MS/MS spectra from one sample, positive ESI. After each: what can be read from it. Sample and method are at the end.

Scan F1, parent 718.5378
83.085 (2), 95.086 (6, C7H11+), 97.102 (6, C7H13+), 109.102 (5, C8H13+), 111.119 (3), 121.103 (5, C9H13+), 123.119 (3), 135.118 (1), 149.135 (2), 163.150 (3), 184.072 (2), 195.005 (24, C5H8O6P+), 196.008 (2), 197.006 (1), 237.221 (4), 239.238 (6, C16H31O+), 247.246 (2), 265.255 (2), 282.280 (2), 308.296 (5, C20H38NO+), 313.275 (5, C19H37O3+), 314.284 (1), 339.292 (4), 521.456 (7), 522.458 (2), 543.436 (2), 547.475 (3), 563.513 (2), 575.505 (15, C37H67O4+), 576.505 (10, C36H66NO4+), 577.519 (100, C37H69O4+), 578.523 (41), 579.525 (6), 580.526 (1), 715.451 (3), 716.456 (3)
Assignment: Fragments are those of a phosphatidylethanolamine. Mass fits PE 34:1, C39H76NO8P, as [M+H]+. Observed at 433 s.

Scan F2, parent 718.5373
69.071 (2), 81.071 (2), 95.087 (6, C7H11+), 96.091 (1), 97.100 (2), 109.103 (5, C8H13+), 121.103 (4), 123.117 (3), 135.117 (3), 149.133 (3), 184.073 (2), 195.005 (26, C5H8O6P+), 196.006 (2), 237.219 (2), 239.239 (5, C16H31O+), 247.241 (3), 265.253 (8, C18H33O+), 266.256 (1), 308.295 (4, C20H38NO+), 313.279 (2), 314.272 (2), 339.290 (2), 521.459 (6, C33H61O4+), 522.462 (2), 543.443 (2), 547.471 (3), 548.478 (2), 549.480 (2), 563.504 (2), 575.503 (15), 576.511 (9, C33H71NO4P+), 577.518 (100), 578.523 (41), 579.527 (9), 715.454 (3), 716.444 (2)
Assignment: PE 34:1, C39H76NO8P, [M+H]+; phosphatidylethanolamine by its class-specific fragments. Observed at 434 s.

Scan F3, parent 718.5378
81.070 (2), 83.087 (2), 85.100 (2), 95.087 (6, C7H11+), 97.104 (3), 109.103 (3), 111.118 (2), 121.103 (5, C9H13+), 123.117 (2), 149.137 (2), 163.148 (2), 165.163 (2), 195.004 (38), 197.001 (2), 219.212 (2), 239.237 (5, C16H31O+), 240.236 (2), 247.246 (2), 265.251 (6, C18H33O+), 266.257 (2), 282.282 (3), 308.296 (4, C20H38NO+), 313.275 (3), 339.289 (2), 521.452 (7), 522.460 (4), 543.441 (2), 547.460 (2), 563.505 (3), 575.506 (15, C37H67O4+), 576.510 (7, C33H71NO4P+), 577.519 (100, C37H69O4+), 578.520 (42), 579.528 (6), 715.455 (5), 716.453 (6)
Assignment: phosphatidylethanolamine; PE 34:1; C39H76NO8P; [M+H]+. Observed at 436 s.

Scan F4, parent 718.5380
81.071 (2), 83.087 (3), 85.105 (2), 95.087 (3), 97.103 (2), 109.102 (4, C8H13+), 111.119 (3), 123.120 (2), 135.121 (3), 149.133 (2), 151.147 (2), 165.162 (2), 195.004 (34), 237.221 (3), 239.237 (5, C16H31O+), 265.254 (7, C18H33O+), 266.261 (2), 280.268 (2), 308.293 (6), 313.271 (2), 339.293 (5, C21H39O3+), 521.454 (4), 522.458 (4, C32H60NO4+), 544.444 (2), 547.466 (3), 548.468 (2), 549.487 (2), 575.508 (15, C37H67O4+), 576.506 (8, C36H66NO4+), 577.518 (100), 578.522 (39), 579.525 (9), 580.521 (3), 715.453 (6), 715.535 (2), 716.531 (2)
Assignment: Level 3: PE 34:1 | C39H76NO8P | [M+H]+. Observed at 438 s.

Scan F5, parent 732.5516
95.086 (10, C7H11+), 109.103 (10, C8H13+), 164.011 (5, C4H7NO4P+), 239.238 (11, C16H31O+), 240.238 (5), 353.269 (48, C21H37O4+), 381.302 (10, C23H41O4+), 577.519 (7), 589.519 (56), 590.521 (23), 591.534 (100), 592.540 (42), 593.536 (7)
Assignment: Lipid: PE 35:1 (C40H78NO8P, [M+H]+). Observed at 438 s.

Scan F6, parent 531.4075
71.087 (3), 73.030 (8, C3H5O2+), 77.007 (8, C2H5OS+), 85.103 (10, C6H13+), 105.001 (100, C3H5O2S+), 106.996 (8), 113.137 (3), 123.013 (5, C3H7O3S+), 169.196 (5, C12H25+), 177.023 (3), 273.189 (3), 274.196 (2), 345.211 (13, C18H33O4S+), 346.220 (4), 529.409 (3)
Assignment: Likely formula C30H58O5S ([M+H]+, ion C30H59O5S+). Likely class: Carboxylic acids and derivatives. Observed at 454 s.
Candidates for C30H58O5S [M+H]+, with the chance of each: 44% Didodecyl 3,3'-sulphinylbispropionate, CCCCCCCCCCCCOC(=O)CC[S+]([O-])CCC(=O)OCCCCCCCCCCCC | 4% CCCCCCCCCCCCOC(=O)CCSCCC(=O)OCCCCCCC(O)CCCCC | 3% CCCCCCCCCCCCOC(=O)CCSCC(O)C(=O)OCCCCCCCCCCCC | 3% CCCCCCCCCCCCOC(=O)CCSCCC(=O)OCCCCCCCCCCCCO (in silico) | 46% not listed

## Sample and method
Organism: Escherichia coli
MS platform: impact HD
Study design: An Akkermansia muciniphila biosynthetic gene cluster cloned in a vector (pCap05) was expressed in E. coli BL21. Extracts of BL21 cultures carrying the vector are compared with other cultures, the native Akkermansia, and media blanks to find the cluster's products.
Extract: methanol-water (4:1)
Project: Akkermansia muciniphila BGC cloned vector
